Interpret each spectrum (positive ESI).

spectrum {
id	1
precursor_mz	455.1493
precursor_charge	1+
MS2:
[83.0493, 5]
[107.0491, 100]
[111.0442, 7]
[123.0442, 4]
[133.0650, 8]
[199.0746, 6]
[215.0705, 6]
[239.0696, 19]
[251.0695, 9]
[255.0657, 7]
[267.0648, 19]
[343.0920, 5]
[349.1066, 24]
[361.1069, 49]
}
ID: Ion C28H23O6+, likely [M+H]+ of C28H22O6; structure open. Confidence 0.99. Observed at 97 s.
Peak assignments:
- 83.0493: C5H7O+
- 107.0491: C7H7O+
- 111.0442: C6H7O2+
- 123.0442: C7H7O2+
- 133.0650: C9H9O+
- 199.0746: C13H11O2+
- 215.0705: C13H11O3+
- 239.0696: C15H11O3+
- 251.0695: C16H11O3+
- 255.0657: C15H11O4+
- 267.0648: C16H11O4+
- 349.1066: C21H17O5+
- 361.1069: C22H17O5+
Candidates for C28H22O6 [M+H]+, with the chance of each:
- Ampelopsin F, Oc1ccc(C2c3c(O)cc(O)cc3C3c4c(O)cc(O)cc4C2C3c2ccc(O)cc2)cc1 0.36
- Oc1ccc(CC2=C(c3cc(O)cc(O)c3)C(c3ccc(O)cc3)c3c(O)cc(O)cc32)cc1 0.19
- Pallidol, Oc1ccc(C2c3c(O)cc(O)cc3C3C(c4ccc(O)cc4)c4c(O)cc(O)cc4C23)cc1 0.17
- Ampelopsin D, Oc1ccc(C=C2c3cc(O)cc(O)c3C(c3cc(O)cc(O)c3)C2c2ccc(O)cc2)cc1 0.05
- Oc1ccc(C2c3cc(O)cc(O)c3C3C(c4ccc(O)cc4)c4cc(O)cc(O)c4C23)cc1 0.03
- none of these 0.20

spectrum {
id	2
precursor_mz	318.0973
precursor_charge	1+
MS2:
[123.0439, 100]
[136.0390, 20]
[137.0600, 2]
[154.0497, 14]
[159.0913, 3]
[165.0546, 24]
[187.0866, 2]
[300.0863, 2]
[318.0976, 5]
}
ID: Ion C16H16NO6+, likely [M+H]+ of C16H15NO6; structure open. Class: Benzene and substituted derivatives. Confidence 0.99. Observed at 82 s.
Peak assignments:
- 123.0439: C7H7O2+
- 136.0390: C7H6NO2+
- 154.0497: C7H8NO3+
- 165.0546: C9H9O3+
- 318.0976: C16H16NO6+ precursor
Candidates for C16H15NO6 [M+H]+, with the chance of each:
- O=C(CCc1ccc(O)c(O)c1)Nc1ccc(O)cc1C(=O)O 0.29
- none of these 0.71

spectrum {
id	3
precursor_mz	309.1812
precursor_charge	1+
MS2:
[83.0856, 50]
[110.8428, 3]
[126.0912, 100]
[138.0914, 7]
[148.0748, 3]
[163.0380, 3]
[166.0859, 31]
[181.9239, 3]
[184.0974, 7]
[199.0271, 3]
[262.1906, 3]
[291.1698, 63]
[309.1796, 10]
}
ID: Formula only (level 4): C16H24N2O4, [M+H]+. Observed at 81 s.
Peak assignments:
- 83.0856: C6H11+
- 126.0912: C7H12NO+
- 138.0914: C8H12NO+
- 166.0859: C9H12NO2+
- 184.0974: C9H14NO3+
- 291.1698: C16H23N2O3+
- 309.1796: C16H25N2O4+ precursor

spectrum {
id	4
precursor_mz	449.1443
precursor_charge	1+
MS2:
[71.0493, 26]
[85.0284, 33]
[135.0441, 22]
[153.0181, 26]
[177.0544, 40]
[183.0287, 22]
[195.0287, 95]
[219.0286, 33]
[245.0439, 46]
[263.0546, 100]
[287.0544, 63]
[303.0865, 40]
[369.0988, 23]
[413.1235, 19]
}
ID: Composition C22H25O10+; not identified further. Class: Flavonoids. Confidence 0.99. Observed at 93 s.
Peak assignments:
- 71.0493: C4H7O+
- 85.0284: C4H5O2+
- 135.0441: C8H7O2+
- 153.0181: C7H5O4+
- 177.0544: C10H9O3+
- 183.0287: C8H7O5+
- 195.0287: C9H7O5+
- 219.0286: C11H7O5+
- 245.0439: C13H9O5+
- 263.0546: C13H11O6+
- 287.0544: C15H11O6+
- 303.0865: C16H15O6+
- 413.1235: C22H21O8+

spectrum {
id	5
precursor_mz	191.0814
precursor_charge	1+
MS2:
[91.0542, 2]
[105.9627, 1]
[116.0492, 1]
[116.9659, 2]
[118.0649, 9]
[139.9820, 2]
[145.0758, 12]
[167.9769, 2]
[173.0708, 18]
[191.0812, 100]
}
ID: Ion C10H11N2O2+, likely [M+H]+ of C10H10N2O2; structure open. Confidence 0.89. Observed at 73 s.
Peak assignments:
- 91.0542: C7H7+
- 116.0492: C8H6N+
- 118.0649: C8H8N+
- 145.0758: C9H9N2+
- 173.0708: C10H9N2O+
- 191.0812: C10H11N2O2+ precursor

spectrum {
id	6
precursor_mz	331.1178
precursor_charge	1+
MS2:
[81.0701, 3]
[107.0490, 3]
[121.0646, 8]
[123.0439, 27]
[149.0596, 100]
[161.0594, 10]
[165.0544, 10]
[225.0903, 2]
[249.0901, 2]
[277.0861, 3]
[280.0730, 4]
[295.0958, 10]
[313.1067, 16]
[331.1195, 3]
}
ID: Ion C18H19O6+, likely [M+H]+ of C18H18O6; structure open. Confidence 0.99. Observed at 71 s.
Peak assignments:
- 121.0646: C8H9O+
- 123.0439: C7H7O2+
- 149.0596: C9H9O2+
- 161.0594: C10H9O2+
- 165.0544: C9H9O3+
- 295.0958: C18H15O4+
- 313.1067: C18H17O5+
- 331.1195: C18H19O6+ precursor
Candidates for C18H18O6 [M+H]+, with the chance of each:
- 3,4-bis[(3,4-dihydroxyphenyl)methyl]oxolan-2-one, O=C1OCC(Cc2ccc(O)c(O)c2)C1Cc1ccc(O)c(O)c1 0.13
- O=C1OCC(Cc2cc(O)cc(O)c2)C1Cc1cc(O)cc(O)c1 (in silico) 0.06
- none of these 0.81

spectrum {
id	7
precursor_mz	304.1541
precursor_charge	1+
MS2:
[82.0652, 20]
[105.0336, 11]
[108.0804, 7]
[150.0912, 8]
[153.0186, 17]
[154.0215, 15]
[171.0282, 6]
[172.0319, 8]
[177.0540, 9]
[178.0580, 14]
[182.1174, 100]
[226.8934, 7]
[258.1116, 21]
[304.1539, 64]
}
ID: Tentative: Cocaine (C17H21NO4, [M+H]+), COC(=O)C1C(OC(=O)c2ccccc2)CC2CCC1N2C, or a close isomer. Observed at 90 s.
Peak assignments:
- 82.0652: C5H8N+
- 105.0336: C7H5O+
- 108.0804: C7H10N+
- 150.0912: C9H12NO+
- 182.1174: C10H16NO2+
- 304.1539: C17H22NO4+ precursor

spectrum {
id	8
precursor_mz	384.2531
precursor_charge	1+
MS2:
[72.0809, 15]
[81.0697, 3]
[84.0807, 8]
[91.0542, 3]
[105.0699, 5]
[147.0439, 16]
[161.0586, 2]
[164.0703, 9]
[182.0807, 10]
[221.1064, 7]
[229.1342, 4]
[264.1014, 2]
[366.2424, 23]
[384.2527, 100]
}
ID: Best ion formula, uncertain: C24H34NO3+. Confidence 0.73. Observed at 111 s.
Peak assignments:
- 72.0809: C4H10N+
- 81.0697: C6H9+
- 84.0807: C5H10N+
- 91.0542: C7H7+
- 105.0699: C8H9+
- 147.0439: C9H7O2+
- 161.0586: C10H9O2+
- 164.0703: C9H10NO2+
- 182.0807: C9H12NO3+
- 366.2424: C24H32NO2+
- 384.2527: C24H34NO3+ precursor
Candidates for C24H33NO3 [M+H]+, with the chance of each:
- CCCCCCC(=Cc1ccccc1)CN(C)CC(O)c1ccc(O)c(O)c1 0.32
- none of these 0.68

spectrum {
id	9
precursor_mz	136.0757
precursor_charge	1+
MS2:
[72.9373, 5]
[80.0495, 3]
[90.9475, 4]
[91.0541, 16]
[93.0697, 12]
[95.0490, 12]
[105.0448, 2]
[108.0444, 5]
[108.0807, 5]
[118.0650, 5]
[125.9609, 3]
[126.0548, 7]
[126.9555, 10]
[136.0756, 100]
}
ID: Composition C8H10NO+; not identified further. Confidence 1.00. Observed at 106 s.
Peak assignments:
- 80.0495: C5H6N+
- 91.0541: C7H7+
- 93.0697: C7H9+
- 95.0490: C6H7O+
- 108.0444: C6H6NO+
- 108.0807: C7H10N+
- 118.0650: C8H8N+
- 136.0756: C8H10NO+ precursor

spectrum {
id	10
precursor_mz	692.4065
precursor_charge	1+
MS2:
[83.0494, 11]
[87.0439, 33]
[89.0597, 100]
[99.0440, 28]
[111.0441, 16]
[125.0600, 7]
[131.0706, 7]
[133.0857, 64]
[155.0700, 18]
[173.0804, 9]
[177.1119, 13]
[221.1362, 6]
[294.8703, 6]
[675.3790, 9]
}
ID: Ion C30H62NO16+, likely [M+NH4]+ of C30H58O16; structure open. Confidence 0.97. Observed at 67 s.
Peak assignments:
- 83.0494: C5H7O+
- 87.0439: C4H7O2+
- 89.0597: C4H9O2+
- 99.0440: C5H7O2+
- 111.0441: C6H7O2+
- 125.0600: C7H9O2+
- 131.0706: C6H11O3+
- 155.0700: C8H11O3+
- 173.0804: C8H13O4+
- 177.1119: C8H17O4+
- 675.3790: C30H59O16+

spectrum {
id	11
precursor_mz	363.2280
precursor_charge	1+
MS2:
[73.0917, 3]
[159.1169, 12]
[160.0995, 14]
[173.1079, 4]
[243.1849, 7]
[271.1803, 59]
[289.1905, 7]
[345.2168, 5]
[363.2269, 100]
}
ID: Level 4: C20H30N2O4 | [M+H]+. Observed at 112 s.
Peak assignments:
- 159.1169: C12H15+
- 160.0995: C10H12N2+•
- 173.1079: C11H13N2+
- 243.1849: C16H23N2+
- 271.1803: C17H23N2O+
- 289.1905: C17H25N2O2+
- 345.2168: C20H29N2O3+
- 363.2269: C20H31N2O4+ precursor

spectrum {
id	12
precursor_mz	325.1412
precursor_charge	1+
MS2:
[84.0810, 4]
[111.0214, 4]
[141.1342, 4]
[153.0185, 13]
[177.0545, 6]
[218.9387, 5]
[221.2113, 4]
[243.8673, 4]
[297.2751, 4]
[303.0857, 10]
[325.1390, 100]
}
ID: No confident match or formula. Observed at 91 s.

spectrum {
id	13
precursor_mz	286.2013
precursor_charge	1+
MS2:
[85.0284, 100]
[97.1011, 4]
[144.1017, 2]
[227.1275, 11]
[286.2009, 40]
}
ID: Composition C15H28NO4+; not identified further. Class: Fatty Acyls. Confidence 1.00. Observed at 109 s.
Peak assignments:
- 85.0284: C4H5O2+
- 227.1275: C12H19O4+
- 286.2009: C15H28NO4+ precursor

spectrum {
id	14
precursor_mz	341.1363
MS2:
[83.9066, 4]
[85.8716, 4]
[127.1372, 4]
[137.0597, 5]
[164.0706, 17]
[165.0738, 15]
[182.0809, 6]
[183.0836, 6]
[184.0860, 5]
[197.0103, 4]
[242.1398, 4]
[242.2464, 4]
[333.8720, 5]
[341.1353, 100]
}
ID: No annotation. Observed at 105 s.

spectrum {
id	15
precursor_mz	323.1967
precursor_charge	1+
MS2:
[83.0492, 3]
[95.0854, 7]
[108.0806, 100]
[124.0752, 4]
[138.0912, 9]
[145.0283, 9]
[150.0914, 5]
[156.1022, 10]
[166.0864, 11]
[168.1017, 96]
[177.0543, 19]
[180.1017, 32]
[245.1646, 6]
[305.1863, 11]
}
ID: Best ion formula, uncertain: C17H27N2O4+. Confidence 0.64. Observed at 108 s.
Peak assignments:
- 95.0854: C7H11+
- 108.0806: C7H10N+
- 138.0912: C8H12NO+
- 145.0283: C9H5O2+
- 150.0914: C9H12NO+
- 156.1022: C8H14NO2+
- 166.0864: C9H12NO2+
- 168.1017: C9H14NO2+
- 177.0543: C10H9O3+
- 180.1017: C10H14NO2+
- 245.1646: C15H21N2O+
- 305.1863: C17H25N2O3+

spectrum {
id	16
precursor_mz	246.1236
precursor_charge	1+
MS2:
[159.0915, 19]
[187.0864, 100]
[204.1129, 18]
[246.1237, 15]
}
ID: Ion C13H16N3O2+, likely [M+H]+ of C13H15N3O2; structure open. Confidence 0.99. Observed at 98 s.
Peak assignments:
- 159.0915: C10H11N2+
- 187.0864: C11H11N2O+
- 204.1129: C11H14N3O+
- 246.1237: C13H16N3O2+ precursor
Candidates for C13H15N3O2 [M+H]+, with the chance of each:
- N-(1,5-dimethyl-2-oxo-3H-1,4-benzodiazepin-3-yl)acetamide, CC(=O)NC1N=C(C)c2ccccc2N(C)C1=O 0.04
- CC(=O)NC1CC2C(=O)Nc3ccccc3N2C1 0.04
- 4-Acetamidoantipyrine, CC(=O)Nc1c(C)n(C)n(-c2ccccc2)c1=O 0.03
- none of these 0.89

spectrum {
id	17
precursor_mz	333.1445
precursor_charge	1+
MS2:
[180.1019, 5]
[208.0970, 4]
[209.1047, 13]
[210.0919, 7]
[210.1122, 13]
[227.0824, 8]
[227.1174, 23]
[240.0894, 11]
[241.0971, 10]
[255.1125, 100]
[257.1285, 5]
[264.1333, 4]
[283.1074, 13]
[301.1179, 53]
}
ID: Ion C17H21N2O5+, likely [M+H]+ of C17H20N2O5; structure open. Confidence 0.94. Observed at 113 s.
Peak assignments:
- 180.1019: C10H14NO2+
- 209.1047: C11H15NO3+•
- 210.0919: C14H12NO+
- 210.1122: C11H16NO3+
- 227.1174: C14H15N2O+
- 240.0894: C14H12N2O2+•
- 241.0971: C14H13N2O2+
- 255.1125: C15H15N2O2+
- 257.1285: C15H17N2O2+
- 283.1074: C16H15N2O3+
- 301.1179: C16H17N2O4+

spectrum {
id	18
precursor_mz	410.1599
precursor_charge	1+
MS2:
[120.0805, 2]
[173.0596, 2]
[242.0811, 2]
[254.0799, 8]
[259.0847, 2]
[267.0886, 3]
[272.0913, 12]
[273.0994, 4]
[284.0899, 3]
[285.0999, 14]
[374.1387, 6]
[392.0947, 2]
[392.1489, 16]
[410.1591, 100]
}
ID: Ion C23H24NO6+, likely [M+H]+ of C23H23NO6; structure open. Confidence 0.93. Observed at 87 s.
Peak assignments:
- 120.0805: C8H10N+
- 173.0596: C11H9O2+
- 242.0811: C14H12NO3+
- 259.0847: C14H13NO4+•
- 267.0886: C16H13NO3+•
- 272.0913: C15H14NO4+
- 273.0994: C15H15NO4+•
- 285.0999: C16H15NO4+•
- 374.1387: C23H20NO4+
- 392.1489: C23H22NO5+
- 410.1591: C23H24NO6+ precursor

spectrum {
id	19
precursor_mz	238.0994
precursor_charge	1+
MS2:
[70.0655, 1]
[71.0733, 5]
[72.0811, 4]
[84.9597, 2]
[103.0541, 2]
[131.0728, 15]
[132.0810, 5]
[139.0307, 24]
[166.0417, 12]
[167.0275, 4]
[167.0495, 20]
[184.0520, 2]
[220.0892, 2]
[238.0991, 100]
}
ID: Composition C13H17ClNO+; not identified further. Confidence 1.00. Observed at 70 s.
Peak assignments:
- 70.0655: C4H8N+
- 72.0811: C4H10N+
- 103.0541: C8H7+
- 131.0728: C9H9N+•
- 132.0810: C9H10N+
- 139.0307: C8H8Cl+
- 166.0417: C9H9ClN+
- 167.0495: C9H10ClN+•
- 184.0520: C9H11ClNO+
- 220.0892: C13H15ClN+
- 238.0991: C13H17ClNO+ precursor

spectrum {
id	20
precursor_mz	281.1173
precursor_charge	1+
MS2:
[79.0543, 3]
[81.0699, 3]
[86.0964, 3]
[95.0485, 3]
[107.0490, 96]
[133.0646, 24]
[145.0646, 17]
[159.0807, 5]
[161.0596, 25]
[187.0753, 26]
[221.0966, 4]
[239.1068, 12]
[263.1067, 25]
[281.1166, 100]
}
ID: Composition C18H17O3+; not identified further. Confidence 1.00. Observed at 93 s.
Peak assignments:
- 107.0490: C7H7O+
- 133.0646: C9H9O+
- 145.0646: C10H9O+
- 159.0807: C11H11O+
- 161.0596: C10H9O2+
- 187.0753: C12H11O2+
- 239.1068: C16H15O2+
- 263.1067: C18H15O2+
- 281.1166: C18H17O3+ precursor

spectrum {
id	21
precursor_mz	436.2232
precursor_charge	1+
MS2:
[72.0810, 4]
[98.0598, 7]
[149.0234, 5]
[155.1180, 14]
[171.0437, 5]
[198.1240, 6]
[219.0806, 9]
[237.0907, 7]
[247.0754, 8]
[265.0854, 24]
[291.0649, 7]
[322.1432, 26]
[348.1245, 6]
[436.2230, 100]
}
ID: Ion C25H30N3O4+, likely [M+H]+ of C25H29N3O4; structure open. Confidence 0.92. Observed at 86 s.
Peak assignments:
- 72.0810: C4H10N+
- 98.0598: C5H8NO+
- 149.0234: C8H5O3+
- 155.1180: C8H15N2O+
- 171.0437: C11H7O2+
- 198.1240: C9H16N3O2+
- 219.0806: C16H11O+
- 237.0907: C16H13O2+
- 247.0754: C17H11O2+
- 265.0854: C17H13O3+
- 291.0649: C18H11O4+
- 322.1432: C20H20NO3+
- 436.2230: C25H30N3O4+ precursor
Candidates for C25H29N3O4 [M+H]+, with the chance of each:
- Cadabicine, O=C1C=Cc2ccc(O)c(c2)Oc2ccc(cc2)C=CC(=O)NCCCNCCCCN1 0.16
- O=C1C=Cc2ccc(cc2)Oc2cc(ccc2O)C=CC(=O)NCCCNCCCCN1 (in silico) 0.03
- none of these 0.81

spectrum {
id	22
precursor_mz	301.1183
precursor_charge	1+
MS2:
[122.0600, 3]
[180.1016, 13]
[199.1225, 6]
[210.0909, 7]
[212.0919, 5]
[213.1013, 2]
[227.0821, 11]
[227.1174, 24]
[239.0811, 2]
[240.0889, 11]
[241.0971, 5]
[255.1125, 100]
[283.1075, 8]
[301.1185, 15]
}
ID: Composition C16H17N2O4+; not identified further. Confidence 1.00. Observed at 111 s.
Peak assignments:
- 180.1016: C10H14NO2+
- 199.1225: C13H15N2+
- 210.0909: C14H12NO+
- 212.0919: C10H14NO4+
- 227.0821: C13H11N2O2+
- 227.1174: C14H15N2O+
- 240.0889: C14H12N2O2+•
- 241.0971: C14H13N2O2+
- 255.1125: C15H15N2O2+
- 283.1075: C16H15N2O3+
- 301.1185: C16H17N2O4+ precursor

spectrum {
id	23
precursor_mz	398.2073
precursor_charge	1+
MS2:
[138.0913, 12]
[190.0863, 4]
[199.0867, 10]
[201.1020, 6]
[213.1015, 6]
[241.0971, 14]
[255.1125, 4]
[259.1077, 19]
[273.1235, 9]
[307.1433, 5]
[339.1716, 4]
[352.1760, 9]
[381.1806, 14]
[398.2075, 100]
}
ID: Ion C22H28N3O4+, likely [M+H]+ of C22H27N3O4; structure open. Class: Tetrapyrroles and derivatives. Confidence 0.87. Observed at 93 s.
Peak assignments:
- 138.0913: C8H12NO+
- 190.0863: C11H12NO2+
- 199.0867: C12H11N2O+
- 201.1020: C12H13N2O+
- 213.1015: C13H13N2O+
- 241.0971: C14H13N2O2+
- 255.1125: C15H15N2O2+
- 259.1077: C14H15N2O3+
- 273.1235: C15H17N2O3+
- 307.1433: C19H19N2O2+
- 381.1806: C22H25N2O4+
- 398.2075: C22H28N3O4+ precursor

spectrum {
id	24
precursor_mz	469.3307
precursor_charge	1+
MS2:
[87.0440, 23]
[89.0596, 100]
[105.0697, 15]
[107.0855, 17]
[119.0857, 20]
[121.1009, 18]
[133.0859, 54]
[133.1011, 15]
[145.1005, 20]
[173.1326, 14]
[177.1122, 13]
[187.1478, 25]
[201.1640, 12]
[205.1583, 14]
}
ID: Composition C30H45O4+; not identified further. Confidence 0.90. Observed at 117 s.
Peak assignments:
- 87.0440: C4H7O2+
- 105.0697: C8H9+
- 107.0855: C8H11+
- 119.0857: C9H11+
- 145.1005: C11H13+
- 173.1326: C13H17+
- 187.1478: C14H19+
- 201.1640: C15H21+
- 205.1583: C14H21O+
Candidates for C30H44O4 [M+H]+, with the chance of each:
- 3-oxoglycyrrhetinic acid, CC1(C(=O)O)CCC2(C)CCC3(C)C(=CC(=O)C4C5(C)CCC(=O)C(C)(C)C5CCC43C)C2C1 0.12
- CC1(C)CCC23CCC4(C)C(CCC5C6(C)C=C(O)C(=O)C(C)(C)C6CCC54C)C2C1OC3=O 0.04
- Glabrolide, CC12CC(OC1=O)C1(C)CCC3(C)C(=CC(=O)C4C5(C)CCC(O)C(C)(C)C5CCC43C)C1C2 0.04
- none of these 0.80

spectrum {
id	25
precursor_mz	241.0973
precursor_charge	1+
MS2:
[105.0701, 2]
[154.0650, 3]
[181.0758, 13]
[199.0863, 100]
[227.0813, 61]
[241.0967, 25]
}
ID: Ion C14H13N2O2+, likely [M+H]+ of C14H12N2O2; structure open. Confidence 1.00. Observed at 104 s.
Peak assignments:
- 181.0758: C12H9N2+
- 199.0863: C12H11N2O+
- 227.0813: C13H11N2O2+
- 241.0967: C14H13N2O2+ precursor
Candidates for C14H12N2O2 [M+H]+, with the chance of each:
- COC(=O)c1cc2c([nH]c3ccccc32)c(C)n1 0.10
- none of these 0.90

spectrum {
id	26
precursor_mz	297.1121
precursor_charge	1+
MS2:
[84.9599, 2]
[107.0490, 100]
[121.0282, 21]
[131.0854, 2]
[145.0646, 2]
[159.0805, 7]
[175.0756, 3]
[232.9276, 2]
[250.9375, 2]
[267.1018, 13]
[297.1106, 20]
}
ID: Composition C18H17O4+; not identified further. Confidence 1.00. Observed at 95 s.
Peak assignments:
- 107.0490: C7H7O+
- 121.0282: C7H5O2+
- 159.0805: C11H11O+
- 267.1018: C17H15O3+
- 297.1106: C18H17O4+ precursor

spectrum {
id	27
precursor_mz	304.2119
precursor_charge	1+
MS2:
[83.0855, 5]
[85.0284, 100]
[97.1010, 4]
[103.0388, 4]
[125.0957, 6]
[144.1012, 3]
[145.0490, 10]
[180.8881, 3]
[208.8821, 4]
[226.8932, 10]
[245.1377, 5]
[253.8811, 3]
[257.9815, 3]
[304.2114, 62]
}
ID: CAR 8:0;O, C15H29NO5, [M+H]+; acylcarnitine by its class-specific fragments. Observed at 74 s.
Peak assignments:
- 83.0855: C6H11+
- 85.0284: C4H5O2+
- 103.0388: C4H7O3+
- 125.0957: C8H13O+
- 145.0490: C6H9O4+
- 245.1377: C12H21O5+
- 304.2114: C15H30NO5+ precursor

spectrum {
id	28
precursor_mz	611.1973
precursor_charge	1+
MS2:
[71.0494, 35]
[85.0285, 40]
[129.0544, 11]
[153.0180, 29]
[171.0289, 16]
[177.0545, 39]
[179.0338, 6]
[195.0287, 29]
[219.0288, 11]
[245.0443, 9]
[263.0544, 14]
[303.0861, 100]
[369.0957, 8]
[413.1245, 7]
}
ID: [M+H]+ of C28H34O15: Neohesperidin, COc1ccc(C2CC(=O)c3c(O)cc(OC4OC(CO)C(O)C(O)C4OC4OC(C)C(O)C(O)C4O)cc3O2)cc1O, or an isomer much like it. Class: Flavonoids. Confidence 0.99. Observed at 92 s.
Peak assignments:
- 71.0494: C4H7O+
- 85.0285: C4H5O2+
- 129.0544: C6H9O3+
- 153.0180: C7H5O4+
- 171.0289: C7H7O5+
- 177.0545: C10H9O3+
- 179.0338: C9H7O4+
- 195.0287: C9H7O5+
- 219.0288: C11H7O5+
- 245.0443: C13H9O5+
- 263.0544: C13H11O6+
- 303.0861: C16H15O6+
- 369.0957: C20H17O7+
Candidates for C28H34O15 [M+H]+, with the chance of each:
- Hesperidin, COc1ccc(C2CC(=O)c3c(O)cc(OC4OC(COC5OC(C)C(O)C(O)C5O)C(O)C(O)C4O)cc3O2)cc1O 0.30
- Neohesperidin, COc1ccc(C2CC(=O)c3c(O)cc(OC4OC(CO)C(O)C(O)C4OC4OC(C)C(O)C(O)C4O)cc3O2)cc1O 0.18
- Clematin, COc1cc(C2CC(=O)c3c(O)cc(OC4OC(COC5OC(C)C(O)C(O)C5O)C(O)C(O)C4O)cc3O2)ccc1O 0.04
- none of these 0.48

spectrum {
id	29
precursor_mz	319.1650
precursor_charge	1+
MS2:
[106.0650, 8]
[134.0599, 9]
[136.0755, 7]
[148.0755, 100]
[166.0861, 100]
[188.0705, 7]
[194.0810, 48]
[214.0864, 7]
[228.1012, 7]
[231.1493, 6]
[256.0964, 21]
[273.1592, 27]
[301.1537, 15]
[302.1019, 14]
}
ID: Ion C17H23N2O4+, likely [M+H]+ of C17H22N2O4; structure open. Confidence 0.93. Observed at 113 s.
Peak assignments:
- 106.0650: C7H8N+
- 134.0599: C8H8NO+
- 136.0755: C8H10NO+
- 148.0755: C9H10NO+
- 166.0861: C9H12NO2+
- 188.0705: C11H10NO2+
- 194.0810: C10H12NO3+
- 214.0864: C13H12NO2+
- 228.1012: C14H14NO2+
- 231.1493: C14H19N2O+
- 256.0964: C15H14NO3+
- 273.1592: C16H21N2O2+
- 301.1537: C17H21N2O3+

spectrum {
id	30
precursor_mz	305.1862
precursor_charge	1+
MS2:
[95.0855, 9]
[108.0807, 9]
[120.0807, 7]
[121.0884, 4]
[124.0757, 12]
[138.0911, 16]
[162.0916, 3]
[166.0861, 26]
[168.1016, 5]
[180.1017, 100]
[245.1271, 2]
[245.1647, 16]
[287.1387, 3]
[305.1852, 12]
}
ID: Composition C17H25N2O3+; not identified further. Confidence 0.98. Observed at 104 s.
Peak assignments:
- 95.0855: C7H11+
- 108.0807: C7H10N+
- 120.0807: C8H10N+
- 124.0757: C7H10NO+
- 138.0911: C8H12NO+
- 166.0861: C9H12NO2+
- 168.1016: C9H14NO2+
- 180.1017: C10H14NO2+
- 245.1647: C15H21N2O+
- 305.1852: C17H25N2O3+ precursor

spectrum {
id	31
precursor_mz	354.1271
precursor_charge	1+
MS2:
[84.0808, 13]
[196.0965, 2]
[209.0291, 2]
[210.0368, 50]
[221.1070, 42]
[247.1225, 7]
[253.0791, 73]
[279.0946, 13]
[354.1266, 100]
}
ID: Ion C19H20N3O2S+, likely [M+H]+ of C19H19N3O2S; structure open. Class: Benzothiazepines. Confidence 0.99. Observed at 110 s.
Peak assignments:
- 84.0808: C5H10N+
- 210.0368: C13H8NS+
- 221.1070: C15H13N2+
- 247.1225: C17H15N2+
- 253.0791: C15H13N2S+
- 279.0946: C17H15N2S+
- 354.1266: C19H20N3O2S+ precursor
Candidates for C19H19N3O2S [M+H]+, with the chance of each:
- O=C(O)CN1CCN(C2=Nc3ccccc3Sc3ccccc32)CC1 (in silico) 0.20
- none of these 0.80

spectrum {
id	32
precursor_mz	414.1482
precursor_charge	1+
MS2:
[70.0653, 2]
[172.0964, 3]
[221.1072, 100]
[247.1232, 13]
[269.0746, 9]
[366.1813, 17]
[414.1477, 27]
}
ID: Ion C21H24N3O4S+, likely [M+H]+ of C21H23N3O4S; structure open. Class: Benzothiazepines. Confidence 0.97. Observed at 88 s.
Peak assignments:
- 221.1072: C15H13N2+
- 247.1232: C17H15N2+
- 269.0746: C15H13N2OS+
- 366.1813: C21H24N3O3+
- 414.1477: C21H24N3O4S+ precursor
Candidates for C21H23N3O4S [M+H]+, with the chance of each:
- O=C(O)COCCN1CCN(C2=Nc3ccccc3S(=O)c3ccccc32)CC1 (in silico) 0.20
- none of these 0.80

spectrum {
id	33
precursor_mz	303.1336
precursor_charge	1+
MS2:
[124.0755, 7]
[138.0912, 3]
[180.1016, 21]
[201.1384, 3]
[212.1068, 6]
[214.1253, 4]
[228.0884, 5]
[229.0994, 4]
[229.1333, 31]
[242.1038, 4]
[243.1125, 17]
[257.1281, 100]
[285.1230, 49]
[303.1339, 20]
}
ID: Ion C16H19N2O4+, likely [M+H]+ of C16H18N2O4; structure open. Confidence 0.94. Observed at 118 s.
Peak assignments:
- 124.0755: C7H10NO+
- 180.1016: C10H14NO2+
- 212.1068: C14H14NO+
- 229.1333: C14H17N2O+
- 243.1125: C14H15N2O2+
- 257.1281: C15H17N2O2+
- 285.1230: C16H17N2O3+
- 303.1339: C16H19N2O4+ precursor
Candidates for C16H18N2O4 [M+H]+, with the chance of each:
- C=CC1=C(C)C(=CC2=C(C)C(CCC(=O)O)C(=O)N2)NC1=O 0.21
- C=CC1=C(C)C(=O)NC1=CC1=C(C)C(CCC(=O)O)C(=O)N1 0.21
- none of these 0.58

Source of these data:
Listed for the study as a whole: Homo sapiens, Solanum lycopersicum
Instrument: Q Exactive
Group: mixture percent fecal 1_fecal 2_tomato_serum: 75_0_0_25
Extract: 70/30 methanol/water, SPE
Method: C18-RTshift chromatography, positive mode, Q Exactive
Material: mixture of extracts
Study: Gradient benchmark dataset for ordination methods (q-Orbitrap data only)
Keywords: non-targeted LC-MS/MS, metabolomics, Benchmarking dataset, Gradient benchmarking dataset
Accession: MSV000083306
